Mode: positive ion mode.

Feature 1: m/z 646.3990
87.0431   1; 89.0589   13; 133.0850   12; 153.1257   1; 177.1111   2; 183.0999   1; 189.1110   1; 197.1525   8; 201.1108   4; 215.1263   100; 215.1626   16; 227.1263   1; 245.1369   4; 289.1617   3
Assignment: C29H60NO14+; most likely C29H56O14 as [M+NH4]+. No structure assigned. Retention 402 s.
Ranked candidates for C29H56O14 [M+NH4]+: COC(=O)CCCCCCC(=O)OCCOCCOCCOCCOCCOCCOCCOCCOCCOCCO (in silico): 0.08; O=C(O)CCCCCCCC(=O)OCCOCCOCCOCCOCCOCCOCCOCCOCCOCCO (in silico): 0.04; something else: 0.88
Peak formulas, by exact mass: 215.1626: C12H23O3+; 215.1263: C11H19O4+; 201.1108: C10H17O4+; 197.1525: C12H21O2+; 133.0850: C6H13O3+; 89.0589: C4H9O2+

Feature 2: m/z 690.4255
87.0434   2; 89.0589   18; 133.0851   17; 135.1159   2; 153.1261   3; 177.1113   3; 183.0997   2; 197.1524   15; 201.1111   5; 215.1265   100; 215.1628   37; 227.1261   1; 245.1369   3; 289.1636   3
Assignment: C31H64NO15+; most likely C31H60O15 as [M+NH4]+. No structure assigned. Retention 406 s.
Ranked candidates for C31H60O15 [M+NH4]+: COC(=O)CCCCCCC(=O)OCCOCCOCCOCCOCCOCCOCCOCCOCCOCCOCCO (in silico): 0.16; something else: 0.84
Peak formulas, by exact mass: 215.1628: C12H23O3+; 215.1265: C11H19O4+; 201.1111: C10H17O4+; 197.1524: C12H21O2+; 133.0851: C6H13O3+; 89.0589: C4H9O2+

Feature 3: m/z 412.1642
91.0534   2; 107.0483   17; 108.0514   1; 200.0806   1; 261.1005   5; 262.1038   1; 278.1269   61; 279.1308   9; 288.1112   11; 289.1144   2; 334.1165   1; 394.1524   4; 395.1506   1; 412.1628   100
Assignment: C25H21N3O3, seen as [M+H]+. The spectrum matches Coelenteramide, OC(Cc1ccc(O)cc1)=Nc1ncc(-c2ccc(O)cc2)nc1Cc1ccccc1 (MSI level 2). Retention 411 s.
Peak formulas, by exact mass: 412.1628: C25H22N3O3+ precursor; 394.1524: C25H20N3O2+ (loss of H2O); 334.1165: C19H16N3O3+ from *Cc1nc(-c2ccc(O)cc2)cnc1N=C(O)Cc1ccc(O)cc1; 288.1112: C18H14N3O+ (loss of C7H8O2); 278.1269: C17H16N3O+ (loss of C8H6O2); 261.1005: C17H13N2O+ from *c1ncc(-c2ccc(O)cc2)nc1Cc1ccccc1; 200.0806: C11H10N3O+; 107.0483: C7H7O+ hydroxybenzyl; 91.0534: C7H7+ benzyl/tropylium

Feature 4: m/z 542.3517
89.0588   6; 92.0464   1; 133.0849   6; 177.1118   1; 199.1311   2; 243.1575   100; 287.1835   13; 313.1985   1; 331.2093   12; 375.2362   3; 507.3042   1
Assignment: C25H52NO11+; most likely C25H48O11 as [M+NH4]+. No structure assigned. Retention 414 s.
Ranked candidates for C25H48O11 [M+NH4]+: O=C(O)CCCCCCCCCC(=O)OCCOCCOCCOCCOCCOCCOCCO (in silico): 0.16; something else: 0.84
Peak formulas, by exact mass: 287.1835: C15H27O5+; 243.1575: C13H23O4+; 133.0849: C6H13O3+; 89.0588: C4H9O2+

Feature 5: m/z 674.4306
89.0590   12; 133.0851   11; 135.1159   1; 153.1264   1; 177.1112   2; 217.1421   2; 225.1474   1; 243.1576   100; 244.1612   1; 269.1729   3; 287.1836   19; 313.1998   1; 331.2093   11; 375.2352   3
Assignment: C31H64NO14+; most likely C31H60O14 as [M+NH4]+. No structure assigned. Retention 424 s.
Ranked candidates for C31H60O14 [M+NH4]+: O=C(O)CCCCCCCCCC(=O)OCCOCCOCCOCCOCCOCCOCCOCCOCCOCCO (in silico): 0.09; O=C(CCCCCCCCCC(=O)OCCOCCOCCOCCOCCOCCO)OCCOCCOCCOCCO (in silico): 0.03; something else: 0.88
Peak formulas, by exact mass: 331.2093: C17H31O6+; 287.1836: C15H27O5+; 243.1576: C13H23O4+; 133.0851: C6H13O3+; 89.0590: C4H9O2+

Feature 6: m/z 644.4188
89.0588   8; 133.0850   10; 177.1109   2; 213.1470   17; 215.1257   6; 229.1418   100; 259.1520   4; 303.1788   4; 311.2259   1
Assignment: C30H62NO13+; most likely C30H58O13 as [M+NH4]+. No structure assigned. Retention 431 s.
Peak formulas, by exact mass: 259.1520: C13H23O5+; 229.1418: C12H21O4+; 215.1257: C11H19O4+; 213.1470: C12H21O3+; 133.0850: C6H13O3+; 89.0588: C4H9O2+

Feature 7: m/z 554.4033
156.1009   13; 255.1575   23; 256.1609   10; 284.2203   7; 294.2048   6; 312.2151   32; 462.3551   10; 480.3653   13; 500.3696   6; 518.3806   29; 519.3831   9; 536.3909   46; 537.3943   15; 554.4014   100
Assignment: Ion formula C31H56NO7+; adduct and structure open. Retention 432 s.
Peak formulas, by exact mass: 554.4014: C31H56NO7+ precursor; 536.3909: C31H54NO6+ (loss of H2O); 518.3806: C31H52NO5+ (loss of 2 H2O); 500.3696: C31H50NO4+ (loss of 3 H2O); 480.3653: C28H50NO5+ (loss of C3H6O2); 462.3551: C28H48NO4+ (loss of C3H8O3); 312.2151: C17H30NO4+; 294.2048: C17H28NO3+; 284.2203: C16H30NO3+; 255.1575: C14H23O4+; 156.1009: C8H14NO2+

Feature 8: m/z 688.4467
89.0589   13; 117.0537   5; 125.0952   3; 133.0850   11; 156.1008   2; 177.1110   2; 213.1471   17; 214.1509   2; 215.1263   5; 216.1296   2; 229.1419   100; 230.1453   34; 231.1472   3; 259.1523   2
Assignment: C32H66NO14+; most likely C32H62O14 as [M+NH4]+. No structure assigned. Retention 435 s.
Peak formulas, by exact mass: 229.1419: C12H21O4+; 215.1263: C11H19O4+; 213.1471: C12H21O3+; 133.0850: C6H13O3+; 117.0537: C5H9O3+; 89.0589: C4H9O2+

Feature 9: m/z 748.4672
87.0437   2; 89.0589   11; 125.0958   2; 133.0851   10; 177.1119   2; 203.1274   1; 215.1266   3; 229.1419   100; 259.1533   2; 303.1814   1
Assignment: C34H70NO16+; most likely C34H66O16 as [M+NH4]+. No structure assigned. Retention 440 s.
Ranked candidates for C34H66O16 [M+NH4]+: COC(=O)CCCCCCCC(=O)OCCOCCOCCOCCOCCOCCOCCOCCOCCOCCOCCOCCO (in silico): 0.09; O=C(O)CCCCCCCCC(=O)OCCOCCOCCOCCOCCOCCOCCOCCOCCOCCOCCOCCO (in silico): 0.03; something else: 0.88
Peak formulas, by exact mass: 229.1419: C12H21O4+; 133.0851: C6H13O3+; 89.0589: C4H9O2+

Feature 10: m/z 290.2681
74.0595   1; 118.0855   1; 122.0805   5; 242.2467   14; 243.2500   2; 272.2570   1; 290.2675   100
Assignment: C16H36NO3+; most likely C16H35NO3 as [M+H]+. No structure assigned. Likely class: Organonitrogen compounds. Retention 446 s.
Ranked candidates for C16H35NO3 [M+H]+: N,N-bis(2-hydroxyethyl)dodecan-1-amine oxide, CCCCCCCCCCCC[N+]([O-])(CCO)CCO: 0.46; something else: 0.54
Peak formulas, by exact mass: 290.2675: C16H36NO3+ precursor; 272.2570: C16H34NO2+ (loss of H2O); 242.2467: C15H32NO+ (loss of CH4O2); 122.0805: C4H12NO3+ (loss of C12H24); 118.0855: C5H12NO2+ (loss of C11H24O); 74.0595: C3H8NO+

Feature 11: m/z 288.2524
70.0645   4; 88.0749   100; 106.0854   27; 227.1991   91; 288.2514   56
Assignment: Lauryl diethanolamide, CCCCCCCCCCCC(=O)N(CCO)CCO or a close isomer (C16H33NO3, [M+H]+). Likely class: Fatty Acyls. Retention 463 s.
Ranked candidates for C16H33NO3 [M+H]+: Lauryl diethanolamide, CCCCCCCCCCCC(=O)N(CCO)CCO: 0.15; something else: 0.85
Peak formulas, by exact mass: 288.2514: C16H34NO3+ precursor; 227.1991: C14H27O2+ (loss of C2H7NO); 106.0854: C4H12NO2+ (loss of C12H22O); 88.0749: C4H10NO+; 70.0645: C4H8N+

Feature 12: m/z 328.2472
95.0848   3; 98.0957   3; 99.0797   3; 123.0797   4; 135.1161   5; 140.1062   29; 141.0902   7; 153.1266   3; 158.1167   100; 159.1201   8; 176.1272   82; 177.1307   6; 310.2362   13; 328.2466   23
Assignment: C18H33NO4, [M+H]+, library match (level 2). SMILES CC(C)CC1NC(=O)CCCCCCCC(C)OC(=O)CC1O. Retention 469 s.
Peak formulas, by exact mass: 328.2466: C18H34NO4+ precursor; 310.2362: C18H32NO3+ (loss of H2O); 176.1272: C8H18NO3+ (loss of C10H16O); 158.1167: C8H16NO2+ (loss of C10H18O2); 140.1062: C8H14NO+ (loss of C10H20O3); 135.1161: C10H15+ (loss of C8H19NO4); 123.0797: C8H11O+

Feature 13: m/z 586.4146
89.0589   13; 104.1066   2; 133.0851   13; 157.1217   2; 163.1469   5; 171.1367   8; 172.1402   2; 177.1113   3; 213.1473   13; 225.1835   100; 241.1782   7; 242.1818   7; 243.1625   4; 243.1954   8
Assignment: C28H60NO11+; most likely C28H56O11 as [M+NH4]+. No structure assigned. Likely class: Fatty Acyls. Retention 476 s.
Peak formulas, by exact mass: 241.1782: C14H25O3+; 225.1835: C14H25O2+; 213.1473: C12H21O3+; 171.1367: C10H19O2+; 163.1469: C12H19+; 133.0851: C6H13O3+; 89.0589: C4H9O2+

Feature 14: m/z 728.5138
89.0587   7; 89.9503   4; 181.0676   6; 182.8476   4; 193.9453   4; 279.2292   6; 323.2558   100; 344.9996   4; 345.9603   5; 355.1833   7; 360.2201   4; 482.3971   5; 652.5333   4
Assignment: Unassigned. Retention 501 s.

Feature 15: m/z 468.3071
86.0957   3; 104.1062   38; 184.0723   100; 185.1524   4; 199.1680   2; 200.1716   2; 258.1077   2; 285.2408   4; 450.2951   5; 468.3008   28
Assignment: [M+H]+ of LPC 14:0, C22H46NO7P (rule-based lipid annotation). Retention 520 s.
Peak formulas, by exact mass: 468.3008: C22H47NO7P+ precursor; 450.2951: C22H45NO6P+ (loss of H2O); 185.1524: C11H21O2+; 184.0723: C5H15NO4P+; 104.1062: C5H14NO+

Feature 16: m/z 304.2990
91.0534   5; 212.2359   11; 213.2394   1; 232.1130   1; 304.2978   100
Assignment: Benzododecinium, CCCCCCCCCCCC[N+](C)(C)Cc1ccccc1 or a close isomer (C21H38N, [M]+). Retention 526 s.
Ranked candidates for C21H38N [M]+: Benzododecinium, CCCCCCCCCCCC[N+](C)(C)Cc1ccccc1: 0.97; something else: 0.03
Peak formulas, by exact mass: 304.2978: C21H38N+ precursor; 212.2359: C14H30N+ (loss of C7H8); 91.0534: C7H7+

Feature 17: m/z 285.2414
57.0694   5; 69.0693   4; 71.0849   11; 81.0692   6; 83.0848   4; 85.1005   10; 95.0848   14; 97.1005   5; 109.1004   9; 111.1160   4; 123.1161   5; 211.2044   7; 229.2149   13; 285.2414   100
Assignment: Ion formula C17H33O3+; adduct and structure open. Retention 539 s.
Peak formulas, by exact mass: 285.2414: C17H33O3+ precursor; 229.2149: C14H29O2+ (loss of C3H4O); 211.2044: C14H27O+ (loss of C3H6O2); 123.1161: C9H15+ (loss of C8H18O3); 111.1160: C8H15+ (loss of C9H18O3); 109.1004: C8H13+ (loss of C9H20O3); 97.1005: C7H13+ (loss of C10H20O3); 95.0848: C7H11+ (loss of C10H22O3); 85.1005: C6H13+; 83.0848: C6H11+; 81.0692: C6H9+; 71.0849: C5H11+; 69.0693: C5H9+; 57.0694: C4H9+

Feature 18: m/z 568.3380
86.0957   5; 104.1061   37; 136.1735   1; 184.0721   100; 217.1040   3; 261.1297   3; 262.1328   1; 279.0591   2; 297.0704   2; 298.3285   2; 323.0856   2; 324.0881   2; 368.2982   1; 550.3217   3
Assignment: Fragments are those of a lysophosphatidylcholine. Mass fits LPC 22:6, C30H50NO7P, as [M+H]+. Retention 543 s.
Peak formulas, by exact mass: 184.0721: C5H15NO4P+; 104.1061: C5H14NO+; 86.0957: C5H12N+

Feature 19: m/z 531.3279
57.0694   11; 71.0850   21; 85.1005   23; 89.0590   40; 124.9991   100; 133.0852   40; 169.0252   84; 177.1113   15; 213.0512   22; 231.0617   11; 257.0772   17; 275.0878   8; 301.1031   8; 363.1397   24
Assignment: C24H52O10P+; most likely C24H51O10P as [M+H]+. No structure assigned. Retention 552 s.
Ranked candidates for C24H51O10P [M+H]+: CCCCCCCCCCCCOCCOCCOCCOCCOCCOCCOP(=O)(O)O (in silico): 0.21; something else: 0.79
Peak formulas, by exact mass: 363.1397: C12H28O10P+ (loss of C12H24); 301.1031: C10H22O8P+; 275.0878: C8H20O8P+; 257.0772: C8H18O7P+; 231.0617: C6H16O7P+; 213.0512: C6H14O6P+; 177.1113: C8H17O4+; 169.0252: C4H10O5P+; 133.0852: C6H13O3+; 124.9991: C2H6O4P+; 89.0590: C4H9O2+; 85.1005: C6H13+; 71.0850: C5H11+; 57.0694: C4H9+

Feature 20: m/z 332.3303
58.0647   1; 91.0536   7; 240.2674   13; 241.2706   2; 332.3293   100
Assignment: Benzyl-dimethyl-tetradecylammonium, CCCCCCCCCCCCCC[N+](C)(C)Cc1ccccc1 or a close isomer (C23H42N, [M]+). Retention 553 s.
Ranked candidates for C23H42N [M]+: Benzyl-dimethyl-tetradecylammonium, CCCCCCCCCCCCCC[N+](C)(C)Cc1ccccc1: 0.95; something else: 0.05
Peak formulas, by exact mass: 332.3293: C23H42N+ precursor; 240.2674: C16H34N+ (loss of C7H8); 91.0536: C7H7+; 58.0647: C3H8N+

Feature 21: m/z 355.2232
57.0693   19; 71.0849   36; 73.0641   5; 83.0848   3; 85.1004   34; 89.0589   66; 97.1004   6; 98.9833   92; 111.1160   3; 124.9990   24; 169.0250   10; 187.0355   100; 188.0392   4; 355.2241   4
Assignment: C16H36O6P+; most likely C16H35O6P as [M+H]+. No structure assigned. Retention 555 s.
Ranked candidates for C16H35O6P [M+H]+: 2-(2-dodecoxyethoxy)ethyl dihydrogen phosphate, CCCCCCCCCCCCOCCOCCOP(=O)(O)O: 0.46; something else: 0.54
Peak formulas, by exact mass: 355.2241: C16H36O6P+ precursor; 187.0355: C4H12O6P+ (loss of C12H24); 169.0250: C4H10O5P+ (loss of C12H26O); 124.9990: C2H6O4P+; 98.9833: H4O4P+; 97.1004: C7H13+; 89.0589: C4H9O2+; 85.1004: C6H13+; 73.0641: C4H9O+; 71.0849: C5H11+; 57.0693: C4H9+

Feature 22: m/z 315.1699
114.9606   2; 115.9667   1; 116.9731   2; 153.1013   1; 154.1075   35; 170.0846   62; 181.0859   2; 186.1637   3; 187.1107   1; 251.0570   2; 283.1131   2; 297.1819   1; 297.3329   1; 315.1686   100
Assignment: No annotation. Retention 558 s.

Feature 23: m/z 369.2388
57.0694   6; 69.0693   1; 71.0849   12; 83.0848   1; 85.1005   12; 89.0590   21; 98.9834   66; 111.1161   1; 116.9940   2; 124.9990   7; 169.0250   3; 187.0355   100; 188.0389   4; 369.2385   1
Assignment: C17H38O6P+; most likely C17H37O6P as [M+H]+. No structure assigned. Likely class: Organic phosphoric acids and derivatives. Retention 564 s.
Ranked candidates for C17H37O6P [M+H]+: 2-(2-tridecoxyethoxy)ethyl dihydrogen phosphate, CCCCCCCCCCCCCOCCOCCOP(=O)(O)O: 0.23; 2-[2-(11-methyldodecoxy)ethoxy]ethyl dihydrogen phosphate, CC(C)CCCCCCCCCCOCCOCCOP(=O)(O)O: 0.13; something else: 0.64
Peak formulas, by exact mass: 369.2385: C17H38O6P+ precursor; 187.0355: C4H12O6P+ (loss of C13H26); 124.9990: C2H6O4P+; 98.9834: H4O4P+; 89.0590: C4H9O2+; 85.1005: C6H13+; 71.0849: C5H11+; 57.0694: C4H9+

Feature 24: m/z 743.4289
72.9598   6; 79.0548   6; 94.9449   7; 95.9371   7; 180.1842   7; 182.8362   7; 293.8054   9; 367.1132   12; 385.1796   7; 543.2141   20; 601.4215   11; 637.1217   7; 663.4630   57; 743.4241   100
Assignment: Not annotated. Retention 597 s.

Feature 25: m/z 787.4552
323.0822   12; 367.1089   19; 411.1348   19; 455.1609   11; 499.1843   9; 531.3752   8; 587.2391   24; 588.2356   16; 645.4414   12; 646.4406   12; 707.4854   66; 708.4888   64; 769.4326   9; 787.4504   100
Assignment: Unknown. Retention 600 s.

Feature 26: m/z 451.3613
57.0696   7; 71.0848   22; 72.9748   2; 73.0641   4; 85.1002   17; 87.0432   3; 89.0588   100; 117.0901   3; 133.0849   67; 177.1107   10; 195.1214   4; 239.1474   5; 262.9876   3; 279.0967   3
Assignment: Ion formula C24H51O7+; adduct and structure open. Retention 608 s.
Peak formulas, by exact mass: 239.1474: C10H23O6+; 195.1214: C8H19O5+; 85.1002: C6H13+; 73.0641: C4H9O+; 71.0848: C5H11+; 57.0696: C4H9+

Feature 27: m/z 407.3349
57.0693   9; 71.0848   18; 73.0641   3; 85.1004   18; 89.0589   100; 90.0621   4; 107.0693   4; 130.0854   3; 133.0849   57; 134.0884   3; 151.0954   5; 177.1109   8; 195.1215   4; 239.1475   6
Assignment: Laureth-5, C22H46O6, [M+H]+, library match (level 2). SMILES O(CCO)CCOCCOCCOCCOCCCCCCCCCCCC Branching and double-bond position are not determined by this spectrum. Retention 609 s.
Peak formulas, by exact mass: 239.1475: C10H23O6+ (loss of C12H24); 195.1215: C8H19O5+; 151.0954: C6H15O4+; 85.1004: C6H13+; 73.0641: C4H9O+; 71.0848: C5H11+; 57.0693: C4H9+

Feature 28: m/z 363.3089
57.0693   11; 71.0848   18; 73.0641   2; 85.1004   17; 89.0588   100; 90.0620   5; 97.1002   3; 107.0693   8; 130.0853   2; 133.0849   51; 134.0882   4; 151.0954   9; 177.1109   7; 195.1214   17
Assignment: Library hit: 3,6,9,12-Tetraoxatetracosan-1-ol; C20H42O5; [M+H]+; CCCCCCCCCCCCOCCOCCOCCOCCO. Chain, branch and double-bond positions are not determined. Retention 609 s.
Peak formulas, by exact mass: 195.1214: C8H19O5+ (loss of C12H24); 151.0954: C6H15O4+; 107.0693: C4H11O3+; 97.1002: C7H13+; 85.1004: C6H13+; 73.0641: C4H9O+; 71.0848: C5H11+; 57.0693: C4H9+

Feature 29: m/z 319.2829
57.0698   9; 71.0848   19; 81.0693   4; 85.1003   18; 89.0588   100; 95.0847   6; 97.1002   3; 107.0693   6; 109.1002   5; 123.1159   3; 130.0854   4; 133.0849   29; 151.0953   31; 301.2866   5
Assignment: Level 3: C18H38O4 | [M+H]+ | Triethylene Glycol Monododecyl Ether or isomer | C(COCCOCCO)OCCCCCCCCCCCC The spectrum does not place double bonds or branches. Retention 611 s.
Peak formulas, by exact mass: 151.0953: C6H15O4+ (loss of C12H24); 107.0693: C4H11O3+; 97.1002: C7H13+; 85.1003: C6H13+; 71.0848: C5H11+; 57.0698: C4H9+

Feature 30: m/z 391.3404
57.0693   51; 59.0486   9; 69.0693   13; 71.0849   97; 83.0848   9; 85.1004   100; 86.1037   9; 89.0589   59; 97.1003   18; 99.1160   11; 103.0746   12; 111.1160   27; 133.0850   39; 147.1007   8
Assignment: C22H47O5+; most likely C22H46O5 as [M+H]+. No structure assigned. Retention 621 s.
Ranked candidates for C22H46O5 [M+H]+: 2-[2-[2-(2-tetradecoxyethoxy)ethoxy]ethoxy]ethanol, CCCCCCCCCCCCCCOCCOCCOCCOCCO: 0.16; CCCCCCCCCCCCCOCC(C)OCCOCCOCCO (in silico): 0.03; something else: 0.81
Peak formulas, by exact mass: 147.1007: C7H15O3+; 111.1160: C8H15+; 103.0746: C5H11O2+; 99.1160: C7H15+; 97.1003: C7H13+; 85.1004: C6H13+; 83.0848: C6H11+; 71.0849: C5H11+; 69.0693: C5H9+; 59.0486: C3H7O+; 57.0693: C4H9+

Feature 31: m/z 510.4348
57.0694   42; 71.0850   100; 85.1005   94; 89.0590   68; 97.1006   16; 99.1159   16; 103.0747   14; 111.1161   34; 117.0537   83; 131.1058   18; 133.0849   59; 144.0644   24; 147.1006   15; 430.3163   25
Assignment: Ion formula C27H60NO7+; adduct and structure open. Retention 633 s.
Peak formulas, by exact mass: 147.1006: C7H15O3+; 131.1058: C7H15O2+; 117.0537: C5H9O3+; 111.1161: C8H15+; 103.0747: C5H11O2+; 99.1159: C7H15+; 97.1006: C7H13+; 85.1005: C6H13+; 71.0850: C5H11+; 57.0694: C4H9+

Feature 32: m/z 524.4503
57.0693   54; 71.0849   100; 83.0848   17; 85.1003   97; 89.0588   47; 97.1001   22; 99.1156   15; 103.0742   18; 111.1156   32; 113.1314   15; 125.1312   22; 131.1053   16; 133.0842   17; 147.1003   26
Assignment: C28H62NO7+; most likely C28H58O7 as [M+NH4]+. No structure assigned. Retention 643 s.
Ranked candidates for C28H58O7 [M+NH4]+: CCCCCCCCCCCCCOCC(C)OCC(C)OCC(C)OCCOCCOCCO: 0.21; something else: 0.79
Peak formulas, by exact mass: 147.1003: C7H15O3+; 131.1053: C7H15O2+; 125.1312: C9H17+; 113.1314: C8H17+; 111.1156: C8H15+; 103.0742: C5H11O2+; 99.1156: C7H15+; 97.1001: C7H13+; 85.1003: C6H13+; 83.0848: C6H11+; 71.0849: C5H11+; 57.0693: C4H9+

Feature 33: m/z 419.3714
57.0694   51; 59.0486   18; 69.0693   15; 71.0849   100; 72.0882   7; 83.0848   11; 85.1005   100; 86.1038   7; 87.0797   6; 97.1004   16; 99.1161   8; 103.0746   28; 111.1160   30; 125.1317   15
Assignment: C24H51O5+; most likely C24H50O5 as [M+H]+. No structure assigned. Retention 651 s.
Ranked candidates for C24H50O5 [M+H]+: CCCCCCCCCCCCOCC(C)OCC(C)OCC(C)OCC(C)O: 0.09; CCCCCCCCCCCCCOCC(C)OCC(C)OCC(C)OCCO (in silico): 0.03; something else: 0.88
Peak formulas, by exact mass: 125.1317: C9H17+; 111.1160: C8H15+; 103.0746: C5H11O2+; 99.1161: C7H15+; 97.1004: C7H13+; 87.0797: C5H11O+; 85.1005: C6H13+; 83.0848: C6H11+; 71.0849: C5H11+; 69.0693: C5H9+; 59.0486: C3H7O+; 57.0694: C4H9+

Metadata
Source given for the study: environmental samples
Mass spectrometer: LTQ Orbitrap Elite
Material: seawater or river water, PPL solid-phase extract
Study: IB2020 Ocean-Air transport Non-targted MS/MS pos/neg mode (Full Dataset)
